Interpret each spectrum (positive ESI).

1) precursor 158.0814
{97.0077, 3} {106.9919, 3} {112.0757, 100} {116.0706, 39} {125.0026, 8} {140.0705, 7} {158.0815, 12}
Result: Composition C7H12NO3+; not identified further. Retention time: 0.5 min.
Peaks: m/z 112.0757 C6H10NO+ (CH2O2 lost); m/z 116.0706 C5H10NO2+ (C2H2O lost); m/z 140.0705 C7H10NO2+ (H2O lost); m/z 158.0815 C7H12NO3+ (precursor)

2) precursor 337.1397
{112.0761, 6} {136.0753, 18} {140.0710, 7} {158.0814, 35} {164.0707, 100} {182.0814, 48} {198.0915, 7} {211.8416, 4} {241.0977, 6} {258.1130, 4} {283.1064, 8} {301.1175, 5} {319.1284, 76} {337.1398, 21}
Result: Composition C16H21N2O6+; not identified further. Retention time: 0.7 min.
Peaks: m/z 112.0761 C6H10NO+; m/z 136.0753 C8H10NO+; m/z 140.0710 C7H10NO2+; m/z 158.0814 C7H12NO3+; m/z 164.0707 C9H10NO2+; m/z 182.0814 C9H12NO3+; m/z 198.0915 C13H12NO+; m/z 241.0977 C14H13N2O2+ (C2H8O4 lost); m/z 258.1130 C15H16NO3+ (CH5NO3 lost); m/z 301.1175 C16H17N2O4+ (2 H2O lost); m/z 319.1284 C16H19N2O5+ (H2O lost); m/z 337.1398 C16H21N2O6+ (precursor)

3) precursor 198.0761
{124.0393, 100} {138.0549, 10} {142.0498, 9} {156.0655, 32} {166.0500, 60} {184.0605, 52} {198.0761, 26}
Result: Composition C9H12NO4+; not identified further. Retention time: 1.1 min.
Peaks: m/z 124.0393 C6H6NO2+ (C3H6O2 lost); m/z 138.0549 C7H8NO2+ (C2H4O2 lost); m/z 142.0498 C6H8NO3+ (C3H4O lost); m/z 156.0655 C7H10NO3+ (C2H2O lost); m/z 166.0500 C8H8NO3+ (CH4O lost); m/z 184.0605 C8H10NO4+ (CH2 lost); m/z 198.0761 C9H12NO4+ (precursor)

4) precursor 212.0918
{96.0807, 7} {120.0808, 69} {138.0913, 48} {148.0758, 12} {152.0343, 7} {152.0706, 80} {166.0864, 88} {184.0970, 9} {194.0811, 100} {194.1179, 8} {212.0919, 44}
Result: Composition C10H14NO4+; not identified further. Retention time: 1.6 min.
Peaks: m/z 96.0807 C6H10N+; m/z 120.0808 C8H10N+ (C2H4O4 lost); m/z 138.0913 C8H12NO+ (C2H2O3 lost); m/z 148.0758 C9H10NO+ (CH2O2 + H2O lost); m/z 152.0343 C7H6NO3+ (C3H8O lost); m/z 152.0706 C8H10NO2+ (C2H4O2 lost); m/z 166.0864 C9H12NO2+ (CH2O2 lost); m/z 184.0970 C9H14NO3+ (CO lost); m/z 194.0811 C10H12NO3+ (H2O lost); m/z 212.0919 C10H14NO4+ (precursor)

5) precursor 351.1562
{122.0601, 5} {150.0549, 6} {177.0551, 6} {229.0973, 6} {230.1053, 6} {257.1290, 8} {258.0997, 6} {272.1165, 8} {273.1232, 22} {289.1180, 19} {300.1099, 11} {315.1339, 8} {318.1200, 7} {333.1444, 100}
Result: Likely formula C17H22N2O6 ([M+H]+, ion C17H23N2O6+). Retention time: 1.7 min.
Peaks: m/z 122.0601 C7H8NO+; m/z 150.0549 C8H8NO2+; m/z 177.0551 C10H9O3+; m/z 229.0973 C13H13N2O2+; m/z 257.1290 C15H17N2O2+ (C2H6O4 lost); m/z 273.1232 C15H17N2O3+ (C2H6O3 lost); m/z 289.1180 C15H17N2O4+ (C2H6O2 lost); m/z 300.1099 C16H16N2O4+•; m/z 315.1339 C17H19N2O4+ (2 H2O lost); m/z 333.1444 C17H21N2O5+ (H2O lost)

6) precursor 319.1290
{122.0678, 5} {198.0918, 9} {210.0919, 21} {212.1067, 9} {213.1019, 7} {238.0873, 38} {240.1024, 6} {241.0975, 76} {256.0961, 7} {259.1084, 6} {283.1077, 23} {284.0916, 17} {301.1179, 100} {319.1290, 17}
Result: Tentative composition C16H19N2O5+. Another ion of the same compound would help confirm this. Retention time: 1.8 min.
Peaks: m/z 198.0918 C13H12NO+; m/z 210.0919 C14H12NO+; m/z 212.1067 C14H14NO+; m/z 213.1019 C13H13N2O+; m/z 238.0873 C15H12NO2+ (CH7NO3 lost); m/z 240.1024 C15H14NO2+ (CH5NO3 lost); m/z 241.0975 C14H13N2O2+ (C2H6O3 lost); m/z 256.0961 C15H14NO3+ (CH5NO2 lost); m/z 259.1084 C14H15N2O3+ (C2H4O2 lost); m/z 283.1077 C16H15N2O3+ (2 H2O lost); m/z 284.0916 C16H14NO4+ (H2O + NH3 lost); m/z 301.1179 C16H17N2O4+ (H2O lost); m/z 319.1290 C16H19N2O5+ (precursor)

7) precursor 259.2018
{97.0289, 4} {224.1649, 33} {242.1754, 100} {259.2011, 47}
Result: Composition C13H27N2O3+; not identified further. Retention time: 1.8 min.
Ranked candidates for C13H26N2O3 [M+H]+: NCCCCNC(=O)CCCCCCCC(=O)O (in silico), p=9%; 9,13-diamino-8-oxotridecanoic acid, NCCCCC(N)C(=O)CCCCCCC(=O)O, p=5%; none of these, p=86%
Peaks: m/z 224.1649 C13H22NO2+ (H2O + NH3 lost); m/z 242.1754 C13H24NO3+ (NH3 lost); m/z 259.2011 C13H27N2O3+ (precursor)

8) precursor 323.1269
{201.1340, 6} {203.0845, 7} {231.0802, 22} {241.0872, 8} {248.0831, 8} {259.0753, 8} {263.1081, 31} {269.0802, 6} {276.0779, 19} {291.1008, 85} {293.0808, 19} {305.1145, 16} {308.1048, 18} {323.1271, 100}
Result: Composition C20H19O4+; not identified further. Retention time: 1.9 min.
Peaks: m/z 231.0802 C17H11O+ (C3H8O3 lost); m/z 259.0753 C18H11O2+ (C2H8O2 lost); m/z 269.0802 C16H13O4+ (C4H6 lost); m/z 276.0779 C18H12O3+•; m/z 291.1008 C19H15O3+ (CH4O lost); m/z 293.0808 C18H13O4+ (C2H6 lost); m/z 308.1048 C19H16O4+•; m/z 323.1271 C20H19O4+ (precursor)

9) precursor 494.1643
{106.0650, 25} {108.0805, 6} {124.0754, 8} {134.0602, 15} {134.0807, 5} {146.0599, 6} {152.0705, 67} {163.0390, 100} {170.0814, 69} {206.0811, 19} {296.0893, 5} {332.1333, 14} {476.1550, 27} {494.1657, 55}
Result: Likely formula C23H27NO11 ([M+H]+, ion C23H28NO11+). Retention time: 2.0 min.
Ranked candidates for C23H27NO11 [M+H]+: Cc1ncc(COC2OC(COC(=O)C=Cc3ccc(O)c(O)c3)C(O)C(O)C2O)c(CO)c1O (in silico), p=13%; none of these, p=87%
Peaks: m/z 106.0650 C7H8N+; m/z 108.0805 C7H10N+; m/z 124.0754 C7H10NO+; m/z 134.0602 C8H8NO+; m/z 134.0807 C5H12NO3+; m/z 146.0599 C9H8NO+; m/z 152.0705 C8H10NO2+; m/z 163.0390 C9H7O3+; m/z 170.0814 C8H12NO3+; m/z 206.0811 C11H12NO3+; m/z 332.1333 C14H22NO8+; m/z 476.1550 C23H26NO10+ (H2O lost); m/z 494.1657 C23H28NO11+ (precursor)

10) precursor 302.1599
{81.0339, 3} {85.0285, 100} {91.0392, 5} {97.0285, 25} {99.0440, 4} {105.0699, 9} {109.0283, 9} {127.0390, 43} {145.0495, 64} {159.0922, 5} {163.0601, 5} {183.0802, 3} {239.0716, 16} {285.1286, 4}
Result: Phenylethyl 2-Glucoside, OCC1OC(OCCc2ccccc2)C(O)C(O)C1O or a close isomer (C14H20O6, [M+NH4]+). Class: Organooxygen compounds. Retention time: 2.2 min.
Ranked candidates for C14H20O6 [M+NH4]+: Phenylethyl 2-Glucoside, OCC1OC(OCCc2ccccc2)C(O)C(O)C1O, p=91%; none of these, p=9%
Peaks: m/z 85.0285 C4H5O2+; m/z 91.0392 C3H7O3+; m/z 97.0285 C5H5O2+; m/z 99.0440 C5H7O2+; m/z 105.0699 C8H9+; m/z 109.0283 C6H5O2+; m/z 127.0390 C6H7O3+; m/z 145.0495 C6H9O4+; m/z 163.0601 C6H11O5+

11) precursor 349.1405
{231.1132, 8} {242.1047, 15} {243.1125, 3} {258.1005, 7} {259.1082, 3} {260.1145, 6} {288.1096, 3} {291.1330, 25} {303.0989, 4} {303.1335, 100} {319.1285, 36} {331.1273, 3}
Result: Likely formula C17H20N2O6 ([M+H]+, ion C17H21N2O6+). Retention time: 2.2 min.
Peaks: m/z 231.1132 C13H15N2O2+; m/z 242.1047 C14H14N2O2+•; m/z 291.1330 C15H19N2O4+ (C2H2O2 lost); m/z 303.1335 C16H19N2O4+ (CH2O2 lost); m/z 319.1285 C16H19N2O5+ (CH2O lost)

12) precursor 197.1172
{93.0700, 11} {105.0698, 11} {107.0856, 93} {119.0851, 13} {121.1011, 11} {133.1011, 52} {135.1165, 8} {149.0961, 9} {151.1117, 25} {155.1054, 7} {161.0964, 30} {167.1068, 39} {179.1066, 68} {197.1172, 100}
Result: Composition C11H17O3+; not identified further. Retention time: 2.2 min.
Peaks: m/z 93.0700 C7H9+; m/z 105.0698 C8H9+ (C3H8O3 lost); m/z 107.0856 C8H11+ (C3H6O3 lost); m/z 119.0851 C9H11+ (C2H6O3 lost); m/z 121.1011 C9H13+ (C2H4O3 lost); m/z 133.1011 C10H13+ (CH2O2 + H2O lost); m/z 135.1165 C10H15+ (CH2O3 lost); m/z 149.0961 C10H13O+ (CH4O2 lost); m/z 151.1117 C10H15O+ (CH2O2 lost); m/z 161.0964 C11H13O+ (2 H2O lost); m/z 167.1068 C10H15O2+ (CH2O lost); m/z 179.1066 C11H15O2+ (H2O lost); m/z 197.1172 C11H17O3+ (precursor)

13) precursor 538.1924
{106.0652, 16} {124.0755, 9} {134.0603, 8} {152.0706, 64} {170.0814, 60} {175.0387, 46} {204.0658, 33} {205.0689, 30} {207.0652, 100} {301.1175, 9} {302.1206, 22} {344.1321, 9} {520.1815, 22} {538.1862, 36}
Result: Likely formula C25H31NO12 ([M+H]+, ion C25H32NO12+). Retention time: 2.3 min.
Ranked candidates for C25H31NO12 [M+H]+: COc1cc(C=CC(=O)OCC2OC(OCc3cnc(C)c(O)c3CO)C(O)C(O)C2O)cc(OC)c1O (in silico), p=19%; none of these, p=81%
Peaks: m/z 106.0652 C7H8N+; m/z 124.0755 C7H10NO+; m/z 134.0603 C8H8NO+; m/z 152.0706 C8H10NO2+; m/z 170.0814 C8H12NO3+; m/z 175.0387 C10H7O3+; m/z 204.0658 C11H10NO3+; m/z 207.0652 C11H11O4+; m/z 520.1815 C25H30NO11+ (H2O lost); m/z 538.1862 C25H32NO12+ (precursor)

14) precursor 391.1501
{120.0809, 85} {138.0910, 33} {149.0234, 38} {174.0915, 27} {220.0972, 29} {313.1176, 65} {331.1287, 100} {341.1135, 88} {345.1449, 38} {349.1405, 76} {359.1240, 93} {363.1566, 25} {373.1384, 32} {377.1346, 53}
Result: Likely formula C19H22N2O7 ([M+H]+, ion C19H23N2O7+). Retention time: 2.3 min.
Peaks: m/z 120.0809 C8H10N+; m/z 138.0910 C8H12NO+; m/z 149.0234 C8H5O3+; m/z 174.0915 C11H12NO+; m/z 220.0972 C12H14NO3+; m/z 313.1176 C17H17N2O4+ (C2H6O3 lost); m/z 331.1287 C17H19N2O5+ (C2H4O2 lost); m/z 341.1135 C18H17N2O5+ (CH6O2 lost); m/z 345.1449 C18H21N2O5+ (CH2O2 lost); m/z 349.1405 C17H21N2O6+ (C2H2O lost); m/z 359.1240 C18H19N2O6+ (CH4O lost); m/z 363.1566 C18H23N2O6+ (CO lost); m/z 373.1384 C19H21N2O6+ (H2O lost); m/z 377.1346 C18H21N2O7+ (CH2 lost)

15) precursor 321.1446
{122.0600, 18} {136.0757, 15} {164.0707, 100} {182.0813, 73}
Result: Composition C16H21N2O5+; not identified further. Retention time: 2.4 min.
Peaks: m/z 122.0600 C7H8NO+; m/z 136.0757 C8H10NO+; m/z 164.0707 C9H10NO2+; m/z 182.0813 C9H12NO3+

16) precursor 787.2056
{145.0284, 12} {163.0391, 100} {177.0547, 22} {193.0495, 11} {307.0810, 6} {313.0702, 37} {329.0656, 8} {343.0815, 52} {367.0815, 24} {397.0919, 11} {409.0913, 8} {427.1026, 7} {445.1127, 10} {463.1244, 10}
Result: Likely formula C37H38O19 ([M+H]+, ion C37H39O19+). Class: Flavonoids. Retention time: 2.5 min.
Ranked candidates for C37H38O19 [M+H]+: COc1cc(-c2cc(=O)c3c(O)c(C4OC(CO)C(O)C(O)C4OC4OC(COC(=O)C=Cc5ccc(O)c(O)c5)C(O)C(O)C4O)c(O)cc3o2)ccc1O (in silico), p=9%; COc1cc2oc(-c3ccc(O)c(O)c3)cc(=O)c2c(O)c1C1OC(CO)C(O)C(O)C1OC1OC(COC(=O)C=Cc2ccc(O)c(O)c2)C(O)C(O)C1O (in silico), p=6%; none of these, p=85%
Peaks: m/z 145.0284 C9H5O2+; m/z 163.0391 C9H7O3+; m/z 177.0547 C10H9O3+; m/z 193.0495 C10H9O4+; m/z 307.0810 C15H15O7+; m/z 313.0702 C17H13O6+; m/z 329.0656 C17H13O7+; m/z 343.0815 C18H15O7+; m/z 367.0815 C20H15O7+; m/z 397.0919 C21H17O8+; m/z 409.0913 C22H17O8+; m/z 427.1026 C22H19O9+; m/z 445.1127 C22H21O10+; m/z 463.1244 C22H23O11+

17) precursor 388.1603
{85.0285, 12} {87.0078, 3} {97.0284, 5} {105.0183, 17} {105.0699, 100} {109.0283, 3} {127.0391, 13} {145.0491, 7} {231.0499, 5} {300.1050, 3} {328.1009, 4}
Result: Likely formula C17H22O9 ([M+NH4]+, ion C17H26NO9+). Retention time: 2.6 min.
Ranked candidates for C17H22O9 [M+NH4]+: CC(OC1OC(COC(=O)CC(=O)O)C(O)C(O)C1O)c1ccccc1 (in silico), p=19%; O=C(O)CC(=O)OCC1OC(OCCc2ccccc2)C(O)C(O)C1O (in silico), p=3%; none of these, p=78%
Peaks: m/z 85.0285 C4H5O2+; m/z 97.0284 C5H5O2+; m/z 105.0183 C3H5O4+; m/z 105.0699 C8H9+; m/z 127.0391 C6H7O3+; m/z 145.0491 C6H9O4+; m/z 231.0499 C9H11O7+

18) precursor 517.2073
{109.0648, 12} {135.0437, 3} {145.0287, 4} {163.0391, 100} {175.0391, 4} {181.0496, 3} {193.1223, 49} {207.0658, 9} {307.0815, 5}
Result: Composition C27H33O10+; not identified further. Retention time: 2.6 min.
Peaks: m/z 109.0648 C7H9O+; m/z 145.0287 C9H5O2+; m/z 163.0391 C9H7O3+; m/z 175.0391 C10H7O3+; m/z 193.1223 C12H17O2+; m/z 207.0658 C11H11O4+; m/z 307.0815 C15H15O7+

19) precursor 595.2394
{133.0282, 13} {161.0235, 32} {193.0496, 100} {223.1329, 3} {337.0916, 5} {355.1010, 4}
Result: Tentative composition C29H39O13+. Retention time: 2.7 min.
Peaks: m/z 133.0282 C8H5O2+; m/z 161.0235 C9H5O3+; m/z 193.0496 C10H9O4+; m/z 337.0916 C16H17O8+

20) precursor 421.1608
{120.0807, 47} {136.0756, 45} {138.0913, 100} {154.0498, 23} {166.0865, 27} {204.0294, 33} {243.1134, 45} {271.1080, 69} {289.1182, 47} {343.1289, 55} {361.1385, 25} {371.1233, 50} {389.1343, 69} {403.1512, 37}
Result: Likely formula C20H24N2O8 ([M+H]+, ion C20H25N2O8+). Retention time: 2.8 min.
Peaks: m/z 120.0807 C8H10N+; m/z 136.0756 C8H10NO+; m/z 138.0913 C8H12NO+; m/z 154.0498 C7H8NO3+; m/z 166.0865 C9H12NO2+; m/z 204.0294 C10H6NO4+; m/z 243.1134 C14H15N2O2+; m/z 271.1080 C15H15N2O3+; m/z 289.1182 C15H17N2O4+; m/z 343.1289 C18H19N2O5+ (C2H6O3 lost); m/z 361.1385 C18H21N2O6+ (C2H4O2 lost); m/z 371.1233 C19H19N2O6+ (CH6O2 lost); m/z 389.1343 C19H21N2O7+ (CH4O lost); m/z 403.1512 C20H23N2O7+ (H2O lost)

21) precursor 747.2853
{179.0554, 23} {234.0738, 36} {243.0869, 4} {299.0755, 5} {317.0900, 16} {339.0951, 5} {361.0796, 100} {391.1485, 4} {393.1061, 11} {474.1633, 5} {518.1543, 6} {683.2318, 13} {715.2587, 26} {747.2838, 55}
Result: Formula C31H47N4O15P ([M+H]+), rings plus double bonds: 11. No structure assigned. Retention time: 2.8 min.
Peaks: m/z 179.0554 C6H11O6+; m/z 234.0738 C5H17NO7P+; m/z 317.0900 C12H18N2O6P+; m/z 393.1061 C14H22N2O9P+; m/z 474.1633 C19H29N3O9P+; m/z 518.1543 C20H29N3O11P+; m/z 683.2318 C29H40N4O13P+ (C2H8O2 lost); m/z 715.2587 C30H44N4O14P+ (CH4O lost); m/z 747.2838 C31H48N4O15P+ (precursor)

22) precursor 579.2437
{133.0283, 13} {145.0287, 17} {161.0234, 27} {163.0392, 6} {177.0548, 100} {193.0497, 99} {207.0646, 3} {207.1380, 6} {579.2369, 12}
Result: Composition C29H39O12+; not identified further. Retention time: 3.0 min.
Peaks: m/z 133.0283 C8H5O2+; m/z 145.0287 C9H5O2+; m/z 161.0234 C9H5O3+; m/z 163.0392 C9H7O3+; m/z 177.0548 C10H9O3+; m/z 193.0497 C10H9O4+; m/z 207.1380 C13H19O2+

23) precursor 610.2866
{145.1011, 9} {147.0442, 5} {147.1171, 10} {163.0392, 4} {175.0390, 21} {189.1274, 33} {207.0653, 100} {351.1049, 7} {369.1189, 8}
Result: Likely formula C30H40O12 ([M+NH4]+, ion C30H44NO12+). Retention time: 3.2 min.
Peaks: m/z 145.1011 C11H13+; m/z 147.0442 C9H7O2+; m/z 147.1171 C11H15+; m/z 163.0392 C9H7O3+; m/z 175.0390 C10H7O3+; m/z 189.1274 C13H17O+; m/z 207.0653 C11H11O4+; m/z 369.1189 C17H21O9+

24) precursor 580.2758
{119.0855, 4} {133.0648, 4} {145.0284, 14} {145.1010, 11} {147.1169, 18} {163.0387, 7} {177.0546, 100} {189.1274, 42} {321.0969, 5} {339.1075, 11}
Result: Likely formula C29H38O11 ([M+NH4]+, ion C29H42NO11+). Class: Prenol lipids. Retention time: 3.2 min.
Peaks: m/z 119.0855 C9H11+; m/z 133.0648 C9H9O+; m/z 145.0284 C9H5O2+; m/z 145.1010 C11H13+; m/z 147.1169 C11H15+; m/z 163.0387 C9H7O3+; m/z 177.0546 C10H9O3+; m/z 189.1274 C13H17O+; m/z 321.0969 C16H17O7+; m/z 339.1075 C16H19O8+

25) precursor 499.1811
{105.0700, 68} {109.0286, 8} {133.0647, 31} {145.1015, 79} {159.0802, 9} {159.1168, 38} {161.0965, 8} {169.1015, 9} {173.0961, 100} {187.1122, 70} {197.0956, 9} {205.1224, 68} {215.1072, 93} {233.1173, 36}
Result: Tentative composition C23H31O12+. Retention time: 3.5 min.
Peaks: m/z 105.0700 C8H9+; m/z 109.0286 C6H5O2+; m/z 133.0647 C9H9O+; m/z 145.1015 C11H13+; m/z 159.0802 C11H11O+; m/z 159.1168 C12H15+; m/z 161.0965 C11H13O+; m/z 169.1015 C13H13+; m/z 173.0961 C12H13O+; m/z 187.1122 C13H15O+; m/z 197.0956 C14H13O+; m/z 205.1224 C13H17O2+; m/z 215.1072 C14H15O2+; m/z 233.1173 C14H17O3+

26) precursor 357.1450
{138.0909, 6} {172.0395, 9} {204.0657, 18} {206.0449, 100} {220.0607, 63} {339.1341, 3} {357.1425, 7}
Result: Composition C19H21N2O5+; not identified further. Retention time: 3.6 min.
Peaks: m/z 138.0909 C8H12NO+; m/z 172.0395 C10H6NO2+; m/z 204.0657 C11H10NO3+; m/z 206.0449 C10H8NO4+; m/z 220.0607 C11H10NO4+; m/z 357.1425 C19H21N2O5+ (precursor)

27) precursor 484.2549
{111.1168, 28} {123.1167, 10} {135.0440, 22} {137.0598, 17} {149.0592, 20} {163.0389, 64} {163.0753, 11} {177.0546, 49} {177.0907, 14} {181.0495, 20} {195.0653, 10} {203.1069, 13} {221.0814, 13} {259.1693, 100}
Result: Likely formula C24H34O9 ([M+NH4]+, ion C24H38NO9+). Retention time: 3.8 min.
Peaks: m/z 111.1168 C8H15+; m/z 123.1167 C9H15+; m/z 135.0440 C8H7O2+; m/z 137.0598 C8H9O2+; m/z 149.0592 C9H9O2+; m/z 163.0389 C9H7O3+; m/z 163.0753 C10H11O2+; m/z 177.0546 C10H9O3+; m/z 177.0907 C11H13O2+; m/z 181.0495 C9H9O4+; m/z 195.0653 C10H11O4+; m/z 203.1069 C13H15O2+; m/z 221.0814 C12H13O4+; m/z 259.1693 C17H23O2+

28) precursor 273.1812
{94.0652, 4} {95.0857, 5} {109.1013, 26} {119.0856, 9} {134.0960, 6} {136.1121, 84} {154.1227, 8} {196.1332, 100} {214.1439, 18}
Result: Likely formula C13H21NO4 ([M+NH4]+, ion C13H25N2O4+). Retention time: 3.8 min.
Peaks: m/z 95.0857 C7H11+; m/z 109.1013 C8H13+; m/z 119.0856 C9H11+; m/z 134.0960 C9H12N+; m/z 136.1121 C9H14N+; m/z 154.1227 C9H16NO+; m/z 196.1332 C11H18NO2+ (C2H7NO2 lost); m/z 214.1439 C11H20NO3+ (C2H5NO lost)

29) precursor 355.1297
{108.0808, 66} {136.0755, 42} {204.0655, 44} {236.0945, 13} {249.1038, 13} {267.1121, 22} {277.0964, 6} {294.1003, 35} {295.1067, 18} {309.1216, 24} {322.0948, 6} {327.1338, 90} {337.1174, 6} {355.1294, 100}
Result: Composition C19H19N2O5+; not identified further. Retention time: 3.9 min.
Peaks: m/z 108.0808 C7H10N+; m/z 136.0755 C8H10NO+; m/z 204.0655 C11H10NO3+; m/z 236.0945 C15H12N2O+•; m/z 267.1121 C16H15N2O2+ (C3H4O3 lost); m/z 277.0964 C17H13N2O2+ (C2H6O3 lost); m/z 294.1003 C17H14N2O3+•; m/z 295.1067 C17H15N2O3+ (C2H4O2 lost); m/z 327.1338 C18H19N2O4+ (CO lost); m/z 337.1174 C19H17N2O4+ (H2O lost); m/z 355.1294 C19H19N2O5+ (precursor)

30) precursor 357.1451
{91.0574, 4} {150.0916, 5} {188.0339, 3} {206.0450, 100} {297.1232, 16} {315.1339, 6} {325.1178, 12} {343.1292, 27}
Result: Formula only (level 4): C19H20N2O5, [M+H]+. Retention time: 4.1 min.
Peaks: m/z 150.0916 C9H12NO+; m/z 206.0450 C10H8NO4+; m/z 297.1232 C17H17N2O3+ (C2H4O2 lost); m/z 315.1339 C17H19N2O4+ (C2H2O lost); m/z 325.1178 C18H17N2O4+ (CH4O lost); m/z 343.1292 C18H19N2O5+ (CH2 lost)

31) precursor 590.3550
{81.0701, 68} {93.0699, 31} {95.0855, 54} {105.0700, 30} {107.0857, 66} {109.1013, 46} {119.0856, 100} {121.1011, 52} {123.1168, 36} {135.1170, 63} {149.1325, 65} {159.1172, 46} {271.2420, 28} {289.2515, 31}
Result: Level 3: related to the [M+NH4]+ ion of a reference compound, C=C1C(OC2OC(CO)C(O)C(O)C2O)CC2C(C)(C)C(O)CCC2(C)C1CCC(C)=CCOC(=O)CC(=O)O, with +H2 (+2.0157 Da). Formula C29H48O11, [M+NH4]+. Treat the relationship as a lead only. Retention time: 4.2 min.
Peaks: m/z 81.0701 C6H9+; m/z 93.0699 C7H9+; m/z 95.0855 C7H11+; m/z 105.0700 C8H9+; m/z 107.0857 C8H11+; m/z 109.1013 C8H13+; m/z 119.0856 C9H11+; m/z 121.1011 C9H13+; m/z 123.1168 C9H15+; m/z 135.1170 C10H15+; m/z 149.1325 C11H17+; m/z 159.1172 C12H15+; m/z 271.2420 C20H31+

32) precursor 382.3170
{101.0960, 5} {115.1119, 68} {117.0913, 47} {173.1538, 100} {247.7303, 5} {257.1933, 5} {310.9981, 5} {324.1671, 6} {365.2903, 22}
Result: Likely formula C19H40O6 ([M+NH4]+, ion C19H44NO6+). Class: Organooxygen compounds. Retention time: 4.8 min.
Ranked candidates for C19H40O6 [M+NH4]+: 5,8,11,14-tetramethyl-4,7,10,13,16-pentaoxaicosan-2-ol, CCCCOCC(C)OCC(C)OCC(C)OCC(C)OCC(C)O, p=47%; CCCCOC(C)COC(C)COC(C)COC(C)COC(C)CO, p=11%; CC(C)COC(C)COC(C)COC(C)COC(C)COC(C)CO, p=9%; none of these, p=33%
Peaks: m/z 101.0960 C6H13O+; m/z 115.1119 C7H15O+; m/z 117.0913 C6H13O2+; m/z 173.1538 C10H21O2+; m/z 365.2903 C19H41O6+ (NH3 lost)

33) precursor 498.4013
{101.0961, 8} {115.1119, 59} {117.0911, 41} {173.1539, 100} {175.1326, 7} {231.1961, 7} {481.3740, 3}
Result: Likely formula C25H52O8 ([M+NH4]+, ion C25H56NO8+). Class: Organooxygen compounds. Retention time: 5.2 min.
Ranked candidates for C25H52O8 [M+NH4]+: CCCCOCC(C)OCC(C)OCC(C)OCC(C)OCC(C)OCC(C)OCC(C)O, p=30%; CC(C)COC(C)COC(C)COC(C)COC(C)COC(C)COC(C)COC(C)CO, p=8%; CCC(C)OCC(C)OCC(C)OCC(C)OCC(C)OCC(C)OCC(C)OCC(C)O, p=6%; CCCCOC(C)COC(C)COC(C)COC(C)COC(C)COC(C)COC(C)CO, p=6%; none of these, p=50%
Peaks: m/z 101.0961 C6H13O+; m/z 115.1119 C7H15O+; m/z 117.0911 C6H13O2+; m/z 173.1539 C10H21O2+; m/z 175.1326 C9H19O3+; m/z 231.1961 C13H27O3+

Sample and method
Species: Cucumis melo (melon)
MS platform: Q Exactive
Treatment: Pseudomonas chlororaphis 1606 alone
Time: 5 days
Material: leaves
Study: bacterized leaves
Tags: Leaves changes after bacterization
